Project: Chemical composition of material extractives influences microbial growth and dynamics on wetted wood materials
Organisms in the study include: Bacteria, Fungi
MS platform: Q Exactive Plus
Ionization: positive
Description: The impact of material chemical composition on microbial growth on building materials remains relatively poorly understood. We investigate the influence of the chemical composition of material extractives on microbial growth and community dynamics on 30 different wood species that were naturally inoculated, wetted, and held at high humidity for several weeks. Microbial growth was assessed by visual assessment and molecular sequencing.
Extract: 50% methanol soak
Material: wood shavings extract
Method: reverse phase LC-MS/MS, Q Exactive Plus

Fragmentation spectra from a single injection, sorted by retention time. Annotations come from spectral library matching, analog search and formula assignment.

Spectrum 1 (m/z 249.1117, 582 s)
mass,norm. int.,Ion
107.0851,7.5,C8H11+
118.0773,28.0,C9H10+•
121.1007,9.8,C9H13+
129.0695,6.7,C10H9+
131.0852,18.2,C10H11+
133.1011,25.9,C10H13+
137.0958,14.9,C9H13O+
149.1323,10.2,C11H17+
151.1113,20.7,C10H15O+
157.0645,6.2,C11H9O+
159.0802,34.6,C11H11O+
160.1241,6.2,
161.0957,100.0,C11H13O+
165.1268,31.8,C11H17O+
187.0751,23.4,C12H11O2+
189.0906,13.9,C12H13O2+
191.1424,17.2,
204.0777,16.1,C12H12O3+•
209.1532,40.2,
221.1166,6.9,C13H17O3+
231.1012,18.3,C14H15O3+
249.1115,97.8,precursor
Result: Composition C14H17O4+; not identified further.

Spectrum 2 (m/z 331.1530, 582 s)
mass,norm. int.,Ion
91.0539,21.6,C7H7+
95.0490,6.8,C6H7O+
119.0491,11.1,C8H7O+
137.0595,60.9,C8H9O2+
149.0594,19.8,C9H9O2+
151.0750,100.0,C9H11O2+
157.0642,10.8,C11H9O+
161.0596,6.8,C10H9O2+
163.0751,26.4,C10H11O2+
189.0906,32.5,C12H13O2+
195.0802,16.9,C14H11O+
211.0753,8.2,C14H11O2+
221.0595,7.7,
221.0948,9.2,C16H13O+
223.0751,14.8,
225.0911,11.5,C15H13O2+
227.1061,49.4,C15H15O2+
253.0854,15.9,C16H13O3+
253.1218,16.1,C17H17O2+
255.1009,34.4,C16H15O3+
285.1118,17.8,C17H17O4+
287.1265,9.1,C17H19O4+
Result: C19H23O5+; most likely C19H22O5 as [M+H]+. No structure assigned.

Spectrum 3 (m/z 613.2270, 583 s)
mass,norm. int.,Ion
137.0598,8.9,C8H9O2+
145.0641,6.8,C10H9O+
147.0437,4.7,C9H7O2+
153.0543,5.7,C8H9O3+
161.0591,8.8,C10H9O2+
167.0700,100.0,C9H11O3+
173.0595,27.5,C11H9O2+
177.0542,6.9,C10H9O3+
181.0492,59.1,C9H9O4+
191.0706,9.0,C11H11O3+
205.0856,13.2,C12H13O3+
207.0646,8.5,C11H11O4+
209.0801,8.2,C11H13O4+
233.0802,12.3,C13H13O4+
235.0960,14.8,C13H15O4+
357.1334,10.2,C20H21O6+
385.1297,9.3,C21H21O7+
Result: Best ion formula, uncertain: C32H37O12+. Class: Furanoid lignans.

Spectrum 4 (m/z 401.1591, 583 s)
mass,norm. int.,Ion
107.0489,10.1,C7H7O+
131.0854,6.3,C10H11+
153.0179,100.0,C7H5O4+
159.0800,12.6,C11H11O+
167.0700,44.9,C9H11O3+
181.0493,17.3,C9H9O4+
187.0750,17.7,C12H11O2+
205.0856,8.1,C12H13O3+
217.0853,31.8,C13H13O3+
219.1009,18.5,C13H15O3+
221.0809,5.5,C12H13O4+
231.1019,4.9,C14H15O3+
247.0956,8.4,C14H15O4+
249.1127,6.0,C14H17O4+
279.1012,5.1,C18H15O3+
291.0999,6.6,C19H15O3+
315.0848,12.5,C17H15O6+
323.1273,5.8,C20H19O4+
330.1079,20.1,C18H18O6+•
343.1168,4.8,C19H19O6+
351.1215,4.6,C21H19O5+
383.1470,7.0,C22H23O6+
Result: Composition C22H25O7+; not identified further.
Ranked candidates: syringaresinol, COc1cc(C2OCC3C(c4cc(OC)c(O)c(OC)c4)OCC23)cc(OC)c1O as [M+H-H2O]+: 0.21 | C=C1C(=C)C(c2cc(OC)c(O)c(OC)c2)OC1c1cc(OC)c(O)c(OC)c1 as [M+H]+: 0.05 | none of these: 0.74

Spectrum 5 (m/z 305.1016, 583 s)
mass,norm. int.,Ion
69.0699,11.0,C5H9+
111.1166,8.9,
151.0387,100.0,C8H7O3+
152.0421,4.2,
181.0493,25.0,C9H9O4+
286.2195,4.5,
Result: C16H17O6+; most likely C16H16O6 as [M+H]+. No structure assigned.

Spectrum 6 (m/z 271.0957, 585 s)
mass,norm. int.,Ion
81.0698,6.2,C6H9+
119.0852,4.8,C9H11+
121.0643,5.7,C8H9O+
123.0437,4.5,C7H7O2+
133.1014,5.0,
137.0596,100.0,C8H9O2+
147.1172,6.0,
153.0694,4.3,C12H9+
155.0862,5.0,C12H11+
157.1011,4.4,C12H13+
161.0598,5.2,C10H9O2+
165.0702,19.8,C13H9+
171.1174,5.1,C13H15+
175.1483,34.1,
183.0806,22.5,C13H11O+
193.0652,7.6,C14H9O+
207.0448,4.1,
211.0756,37.3,C14H11O2+
217.1590,5.9,
225.0901,6.9,C15H13O2+
240.2322,19.9,
271.0947,24.5,precursor
Result: Composition C16H15O4+; not identified further.

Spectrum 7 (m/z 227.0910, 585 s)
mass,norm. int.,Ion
57.0700,5.6,C4H9+
121.0647,13.5,C8H9O+
131.0492,5.5,C9H7O+
137.0594,7.8,C8H9O2+
140.0464,8.4,
149.0595,19.9,C9H9O2+
155.0703,7.2,C8H11O3+
159.0439,8.2,C10H7O2+
167.0700,100.0,C9H11O3+
177.0542,29.6,C10H9O3+
181.0488,6.6,C9H9O4+
186.2213,67.1,
209.0809,9.1,C11H13O4+
Result: C11H15O5+; most likely C11H14O5 as [M+H]+. No structure assigned.

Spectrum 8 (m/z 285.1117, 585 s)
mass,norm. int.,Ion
109.1008,16.1,
151.0752,7.8,C9H11O2+
152.0833,8.6,
153.0181,13.3,C7H5O4+
161.0597,10.4,C10H9O2+
179.1063,5.0,
210.0889,7.9,
221.0600,19.1,C15H9O2+
221.0791,4.2,
225.0909,23.5,C15H13O2+
253.0855,100.0,C16H13O3+
254.0917,8.5,
285.1120,15.6,precursor
Result: Composition C17H17O4+; not identified further.

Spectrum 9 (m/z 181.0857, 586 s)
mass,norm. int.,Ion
56.9648,5.4,
57.0337,68.9,C3H5O+
93.0695,6.2,C7H9+
121.0647,4.5,C8H9O+
121.1007,8.1,
123.0801,6.1,C8H11O+
145.1007,6.8,
163.1115,4.6,
181.0856,100.0,precursor
Result: Composition C10H13O3+; not identified further.

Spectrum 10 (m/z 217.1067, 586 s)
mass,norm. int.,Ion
69.0697,13.6,C5H9+
81.0700,6.2,C6H9+
83.0491,19.3,C5H7O+
95.0853,7.7,C7H11+
101.0595,10.1,C5H9O2+
111.0439,50.0,C6H7O2+
111.1166,4.7,C8H15+
129.0695,12.5,
145.0646,4.4,C10H9O+
145.1010,4.7,
146.0730,19.8,C10H10O+•
155.0701,100.0,C8H11O3+
157.1013,11.0,
160.0517,52.5,
161.0960,10.3,
163.1114,4.8,
171.1168,5.1,
173.0806,82.3,C8H13O4+
199.0753,28.4,
199.0932,4.6,
199.1481,4.5,
217.1067,57.9,precursor
Result: Composition C10H17O5+; not identified further.

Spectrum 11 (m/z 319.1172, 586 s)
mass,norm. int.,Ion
81.0866,4.2,
107.0489,35.8,C7H7O+
108.0523,16.5,
133.0287,21.0,C8H5O2+
134.0683,4.8,
137.0593,100.0,C8H9O2+
151.0388,40.3,C8H7O3+
157.0497,5.1,C7H9O4+
165.0554,4.5,
167.0332,4.8,C8H7O4+
167.0701,73.3,C9H11O3+
181.0501,7.4,C9H9O4+
182.8902,4.5,
Result: C17H19O6+; most likely C17H18O6 as [M+H]+. No structure assigned.

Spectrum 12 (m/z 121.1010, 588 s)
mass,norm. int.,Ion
67.0543,16.1,C5H7+
69.0115,13.1,
79.0540,27.7,C6H7+
91.0541,66.9,C7H7+
93.0698,94.1,C7H9+
105.0700,17.3,C8H9+
121.1012,100.0,precursor
Result: Composition C9H13+; not identified further.

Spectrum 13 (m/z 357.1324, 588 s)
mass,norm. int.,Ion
75.0259,63.4,
117.0727,8.2,
118.0775,22.6,C9H10+•
121.0647,8.1,C8H9O+
137.0595,40.6,C8H9O2+
151.0392,11.4,C8H7O3+
161.0598,23.1,C10H9O2+
161.0957,100.0,C11H13O+
162.0994,21.9,
167.0699,20.6,C9H11O3+
175.0748,9.9,C11H11O2+
176.1195,31.7,C12H16O+•
177.0907,46.2,C11H13O2+
180.1748,8.9,
203.0704,20.4,C12H11O3+
249.1848,90.4,
250.1873,22.8,
295.0969,7.6,C18H15O4+
307.0595,7.7,
307.0956,10.5,C19H15O4+
317.0295,7.8,
325.1063,10.7,C19H17O5+
Result: Composition C20H21O6+; not identified further.
Ranked candidates: Pluviatilol, COc1cc(C2OCC3C(c4ccc5c(c4)OCO5)OCC23)ccc1O as [M+H]+: 0.08 | 6-hydroxypinoresinol, COc1cc(C2OCC3C2COC3(O)c2ccc(O)c(OC)c2)ccc1O as [M+H-H2O]+: 0.04 | Balanophonin, COc1cc(C2Oc3c(OC)cc(C=CC=O)cc3C2CO)ccc1O as [M+H]+: 0.04 | none of these: 0.84

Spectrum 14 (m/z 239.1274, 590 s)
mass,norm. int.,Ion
59.0494,36.5,C3H7O+
80.1077,4.2,
94.0741,4.5,
95.0854,5.9,C7H11+
103.0752,8.1,C5H11O2+
105.0334,100.0,C7H5O+
107.0859,5.1,C8H11+
119.0852,5.6,C9H11+
123.0432,6.6,C7H7O2+
123.0799,5.0,C8H11O+
163.0753,75.0,C10H11O2+
164.0786,6.2,
171.8209,4.7,
Result: C13H19O4+; most likely C13H18O4 as [M+H]+. No structure assigned.
Ranked candidates for C13H18O4 [M+H]+: 2-[2-(2-methoxyethoxy)ethoxy]-1-phenylethanone, COCCOCCOCC(=O)c1ccccc1: 0.14 | 1-(2-hydroxypropoxy)propan-2-yl benzoate, CC(O)COCC(C)OC(=O)c1ccccc1: 0.09 | none of these: 0.77

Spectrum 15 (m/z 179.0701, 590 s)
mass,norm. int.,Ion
55.0181,12.5,C3H3O+
56.9650,5.9,
91.0541,8.8,C7H7+ benzyl/tropylium
105.0697,10.4,C8H9+
119.0490,30.6,C8H7O+
133.0645,20.9,C9H9O+
147.0438,100.0,C9H7O2+ coumaroyl acylium
148.0472,8.5,
151.0750,4.2,C9H11O2+
161.0594,49.7,C10H9O2+
162.0631,5.0,
179.0699,56.8,precursor
Result: C10H10O3, seen as [M+H]+. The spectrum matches Coniferyl aldehyde, COc1cc(C=CC=O)ccc1O (MSI level 2). Belongs to Phenols.

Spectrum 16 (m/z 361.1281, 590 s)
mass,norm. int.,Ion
75.0259,23.5,
137.0594,41.7,C8H9O2+
147.0441,26.2,C9H7O2+
163.0752,27.1,C10H11O2+
167.0703,81.4,C9H11O3+
168.0742,9.7,
175.0394,19.2,C10H7O3+
179.0701,81.8,C10H11O3+
181.0860,20.0,C10H13O3+
193.0858,23.4,C11H13O3+
207.0652,43.9,C11H11O4+
223.0744,11.0,C15H11O2+
241.0849,9.6,C15H13O3+
269.0799,23.1,C16H13O4+
283.0958,22.6,C17H15O4+
297.0757,19.6,C17H13O5+
301.1066,21.0,C17H17O5+
311.0912,9.3,C18H15O5+
329.1007,100.0,C18H17O6+
330.1065,9.6,
333.1326,42.4,C18H21O6+
343.0800,9.5,
Result: Composition C19H21O7+; not identified further.

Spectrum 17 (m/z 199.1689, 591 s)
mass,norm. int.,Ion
57.0700,21.7,C4H9+
67.0543,37.1,C5H7+
69.0699,100.0,C5H9+
74.0963,39.6,
79.0540,29.3,C6H7+
81.0699,87.2,C6H9+
83.0853,22.2,C6H11+
85.0647,19.9,C5H9O+
93.0699,49.4,C7H9+
95.0855,71.4,C7H11+
107.0854,56.9,C8H11+
109.0646,25.9,C7H9O+
109.1012,19.8,C8H13+
111.1169,46.5,C8H15+
121.1009,93.8,C9H13+
135.1167,52.5,C10H15+
139.0389,22.0,
140.0466,22.6,
145.1010,37.8,
158.1540,22.1,
163.1115,71.3,
181.1224,33.3,
Result: Composition C12H23O2+; not identified further.

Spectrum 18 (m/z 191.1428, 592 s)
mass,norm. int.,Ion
57.0701,19.6,C4H9+
59.0493,100.0,C3H7O+
73.0645,4.5,C4H9O+
101.0595,5.7,
103.0540,4.5,C8H7+
108.9039,6.5,
121.1009,5.0,C9H13+
131.0486,7.3,
133.1009,21.9,C10H13+
134.0632,7.0,
137.0957,6.7,C9H13O+
149.0232,30.4,
150.0266,8.4,
163.0751,7.0,
173.1322,5.3,C13H17+
191.1429,11.1,precursor
Result: Composition C13H19O+; not identified further.

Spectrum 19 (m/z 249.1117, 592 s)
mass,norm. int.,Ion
95.0125,9.5,C5H3O2+
118.0776,24.9,C9H10+•
159.0801,13.2,C11H11O+
161.0957,100.0,C11H13O+
162.0995,6.3,
176.1194,7.9,
187.0753,8.5,C12H11O2+
204.0778,6.6,
249.1113,28.2,precursor
Result: Composition C14H17O4+; not identified further.

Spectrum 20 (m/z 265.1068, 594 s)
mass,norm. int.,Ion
117.0698,20.5,C9H9+
145.0646,91.4,C10H9O+
146.0667,6.3,
159.0803,4.2,C11H11O+
167.0701,9.6,C9H11O3+
173.0594,100.0,C11H9O2+
177.0911,9.5,C11H13O2+
187.0745,4.3,C12H11O2+
190.0620,36.1,C11H10O3+•
203.0710,16.0,C12H11O3+
205.0856,55.7,C12H13O3+
217.0856,60.9,C13H13O3+
Result: Composition C14H17O5+; not identified further.
